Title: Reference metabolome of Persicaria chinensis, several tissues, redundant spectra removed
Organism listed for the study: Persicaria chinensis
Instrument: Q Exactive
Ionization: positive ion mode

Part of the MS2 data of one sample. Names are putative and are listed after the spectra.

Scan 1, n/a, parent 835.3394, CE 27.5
116.0498	39
122.0603	73	C7H8NO+
124.0760	61	C7H10NO+
136.0757	68	C8H10NO+
138.0914	44	C8H12NO+
144.0445	95	C9H6NO+
162.0550	37
166.0863	77	C9H12NO2+
172.0393	474	C10H6NO2+
190.0499	122	C10H8NO3+
204.0656	833	C11H10NO3+
205.0688	34
213.1013	35
227.0813	33
241.0968	63	C14H13N2O2+
242.1047	113	C14H14N2O2+•
243.1120	45
256.1206	93
257.1285	102	C15H17N2O2+
284.1155	61
289.1547	48	C16H21N2O3+
302.1266	35
317.1496	999	C17H21N2O4+
318.1532	60
325.1181	151	C18H17N2O4+
357.1444	195	C19H21N2O5+
487.1710	81	C24H27N2O9+
641.2610	108
Scan 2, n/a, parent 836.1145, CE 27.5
81.0342	311	C5H5O+
109.0288	162	C6H5O2+
127.0392	465	C6H7O3+
163.0390	165	C9H7O3+
191.0340	380	C10H7O4+
193.0132	87	C9H5O5+
201.0183	106
203.0340	110	C11H7O4+
217.0133	119
219.0289	420	C11H7O5+
221.0081	491
231.0287	132	C12H7O5+
233.0081	190
235.0236	125	C11H7O6+
239.0188	171	C10H7O7+
245.0087	81
247.0238	391	C12H7O6+
259.0240	166	C13H7O6+
273.0036	99
275.0186	708	C13H7O7+
277.0337	139	C13H9O7+
293.0290	85	C13H9O8+
303.0135	251
319.0085	229
321.0238	166	C14H9O9+
339.0348	999	C14H11O10+
783.0667	227	C34H23O22+ (2 H2O + NH3 lost)
801.0775	169	C34H25O23+ (H2O + NH3 lost)
Scan 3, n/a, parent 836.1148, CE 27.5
81.0342	294	C5H5O+
109.0288	187	C6H5O2+
127.0392	418	C6H7O3+
153.0183	103	C7H5O4+
163.0390	160	C9H7O3+
191.0340	372	C10H7O4+
193.0133	133	C9H5O5+
201.0186	89
203.0338	119	C11H7O4+
207.0290	91	C10H7O5+
217.0132	136
219.0290	412	C11H7O5+
221.0082	640
231.0288	144	C12H7O5+
233.0084	165
235.0232	139	C11H7O6+
239.0190	189	C10H7O7+
247.0240	397	C12H7O6+
259.0240	155	C13H7O6+
273.0031	85
275.0187	641	C13H7O7+
277.0348	152	C13H9O7+
293.0287	93	C13H9O8+
303.0135	241
319.0086	303
321.0241	191	C14H9O9+
339.0348	999	C14H11O10+
783.0668	251	C34H23O22+ (2 H2O + NH3 lost)
Scan 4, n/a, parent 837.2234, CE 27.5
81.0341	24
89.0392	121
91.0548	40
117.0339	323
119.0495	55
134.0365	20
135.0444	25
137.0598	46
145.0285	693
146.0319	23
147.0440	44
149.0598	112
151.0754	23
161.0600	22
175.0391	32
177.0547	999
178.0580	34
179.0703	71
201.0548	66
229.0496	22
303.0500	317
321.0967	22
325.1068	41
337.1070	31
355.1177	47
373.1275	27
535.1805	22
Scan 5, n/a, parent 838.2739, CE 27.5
81.0342	39
89.0391	44	C7H5+
91.0547	21
99.0446	25
109.0288	93	C6H5O2+
117.0338	154	C8H5O+
119.0492	20
127.0392	121	C6H7O3+
145.0285	438	C9H5O2+
147.0442	50	C9H7O2+
149.0597	65	C9H9O2+
167.0702	35
177.0547	999	C10H9O3+
178.0582	32
181.0498	38
191.0701	21
229.0709	29
303.0864	195	C16H15O6+
515.1556	45	C26H27O11+
Scan 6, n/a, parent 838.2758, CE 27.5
81.0342	26
89.0392	47	C7H5+
109.0288	80	C6H5O2+
117.0338	150	C8H5O+
127.0392	91	C6H7O3+
145.0285	462	C9H5O2+
149.0598	52	C9H9O2+
177.0547	999	C10H9O3+
178.0582	38
303.0863	217	C16H15O6+
515.1548	76	C26H27O11+
Scan 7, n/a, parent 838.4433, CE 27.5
67.0551	394	C5H7+
69.0707	139	C5H9+
79.0550	325	C6H7+
81.0342	377	C5H5O+
81.0706	539	C6H9+
83.0499	100	C5H7O+
83.0862	184	C6H11+
85.0291	195	C4H5O2+
91.0548	285	C7H7+
93.0705	366	C7H9+
95.0497	156	C6H7O+
95.0861	131	C7H11+
105.0704	135	C8H9+
107.0860	213	C8H11+
111.0810	93	C7H11O+
119.0858	114	C9H11+
121.1014	138	C9H13+
131.0858	124	C10H11+
133.1014	113	C10H13+
149.1327	152	C11H17+
193.1224	222	C12H17O2+
211.1329	263	C12H19O3+
267.1591	193	C15H23O4+
269.1748	626	C15H25O4+
285.1699	206	C15H25O5+
461.2898	391	C27H41O6+
479.3007	999	C27H43O7+
480.3047	97
Scan 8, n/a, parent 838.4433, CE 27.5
67.0551	385	C5H7+
69.0708	148	C5H9+
79.0550	347	C6H7+
81.0343	480	C5H5O+
81.0706	585	C6H9+
83.0498	125	C5H7O+
83.0863	229	C6H11+
85.0291	221	C4H5O2+
91.0549	304	C7H7+
93.0705	374	C7H9+
95.0497	216	C6H7O+
95.0862	137	C7H11+
105.0704	204	C8H9+
107.0860	195	C8H11+
119.0860	133	C9H11+
121.1014	122	C9H13+
131.0858	132	C10H11+
133.1016	119	C10H13+
149.1328	141	C11H17+
157.1017	107	C12H13+
175.1118	103	C12H15O+
193.1225	269	C12H17O2+
211.1331	368	C12H19O3+
267.1593	324	C15H23O4+
269.1749	540	C15H25O4+
285.1697	278	C15H25O5+
461.2897	681	C27H41O6+
479.3008	999	C27H43O7+
Scan 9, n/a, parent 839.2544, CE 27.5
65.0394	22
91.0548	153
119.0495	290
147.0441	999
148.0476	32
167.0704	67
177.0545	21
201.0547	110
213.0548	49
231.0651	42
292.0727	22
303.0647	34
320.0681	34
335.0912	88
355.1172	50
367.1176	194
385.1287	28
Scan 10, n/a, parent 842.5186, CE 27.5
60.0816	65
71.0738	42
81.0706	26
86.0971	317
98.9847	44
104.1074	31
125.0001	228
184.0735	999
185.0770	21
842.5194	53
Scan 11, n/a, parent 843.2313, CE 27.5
81.0343	11	C5H5O+
89.0394	12	C7H5+
97.0292	6	C5H5O2+
109.0288	14	C6H5O2+
117.0339	29	C8H5O+
127.0390	16	C6H7O3+
145.0284	75	C9H5O2+
146.0325	6
147.0444	11	C9H7O2+
149.0215	5	C6H6NaO3+
149.0604	8	C9H9O2+
177.0548	86	C10H9O3+
178.0583	5
269.0639	7	C10H14NaO7+
329.0836	23
343.0791	113	C16H16NaO7+
344.0840	6
379.1003	5	C16H20NaO9+
537.1375	110	C26H26NaO11+
538.1409	7
555.1476	38	C26H28NaO12+
783.2120	18	C36H40NaO18+ (C2H4O2 lost)
843.2316	999	C38H44NaO20+ (precursor)
Scan 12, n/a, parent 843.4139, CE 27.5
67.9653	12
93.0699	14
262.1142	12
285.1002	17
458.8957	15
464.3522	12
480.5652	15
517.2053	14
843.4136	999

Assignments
1 (835.3394): Ion C42H51N4O14+, likely [M+H]+ of C42H50N4O14; structure open. Likely class: Tetrapyrroles and derivatives. Confidence 0.91.
2 (836.1145): Ion C34H30NO24+, likely [M+NH4]+ of C34H26O24; structure open. Likely class: Tannins. Confidence 0.98.
3 (836.1148): Ion C34H30NO24+, likely [M+NH4]+ of C34H26O24; structure open. Likely class: Tannins.
4 (837.2234): Unassigned.
5 (838.2739): Smiglaside C (Not validated), COc1cc(C=CC(=O)OCC2OC(CO)(OC3OC(COC(C)=O)C(OC(C)=O)C(O)C3OC(C)=O)C(OC(=O)C=Cc3ccc(O)c(OC)c3)C2O)ccc1O or a close isomer (C38H44O20, [M+NH4]+). Likely class: Carboxylic acids and derivatives.
Possible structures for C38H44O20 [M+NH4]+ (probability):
- Smiglaside C (Not validated), COc1cc(C=CC(=O)OCC2OC(CO)(OC3OC(COC(C)=O)C(OC(C)=O)C(O)C3OC(C)=O)C(OC(=O)C=Cc3ccc(O)c(OC)c3)C2O)ccc1O (0.34)
- COc1cc(C=CC(=O)OCC2OC(COC(C)=O)(OC3OC(COC(C)=O)C(O)C(O)C3O)C(OC(=O)C=Cc3ccc(O)c(OC)c3)C2OC(C)=O)ccc1O (0.03)
- none of these (0.63)
6 (838.2758): Smiglaside C (Not validated), COc1cc(C=CC(=O)OCC2OC(CO)(OC3OC(COC(C)=O)C(OC(C)=O)C(O)C3OC(C)=O)C(OC(=O)C=Cc3ccc(O)c(OC)c3)C2O)ccc1O or a close isomer (C38H44O20, [M+NH4]+). Likely class: Carboxylic acids and derivatives.
Possible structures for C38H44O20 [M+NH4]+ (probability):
- Smiglaside C (Not validated), COc1cc(C=CC(=O)OCC2OC(CO)(OC3OC(COC(C)=O)C(OC(C)=O)C(O)C3OC(C)=O)C(OC(=O)C=Cc3ccc(O)c(OC)c3)C2O)ccc1O (0.35)
- COc1cc(C=CC(=O)OCC2OC(COC(C)=O)(OC3OC(COC(C)=O)C(O)C(O)C3O)C(OC(=O)C=Cc3ccc(O)c(OC)c3)C2OC(C)=O)ccc1O (0.03)
- none of these (0.62)
7 (838.4433): Ion C39H68NO18+, likely [M+NH4]+ of C39H64O18; structure open. Confidence 0.93.
8 (838.4433): Ion C39H68NO18+, likely [M+NH4]+ of C39H64O18; structure open.
9 (839.2544): Unassigned.
10 (842.5186): Unassigned.
11 (843.2313): Ion C38H44NaO20+, likely [M+Na]+ of C38H44O20; structure open. Likely class: Carboxylic acids and derivatives. Confidence 0.95.
Possible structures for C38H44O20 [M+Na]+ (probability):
- Smiglaside C (Not validated), COc1cc(C=CC(=O)OCC2OC(CO)(OC3OC(COC(C)=O)C(OC(C)=O)C(O)C3OC(C)=O)C(OC(=O)C=Cc3ccc(O)c(OC)c3)C2O)ccc1O (0.24)
- none of these (0.76)
12 (843.4139): No annotation.
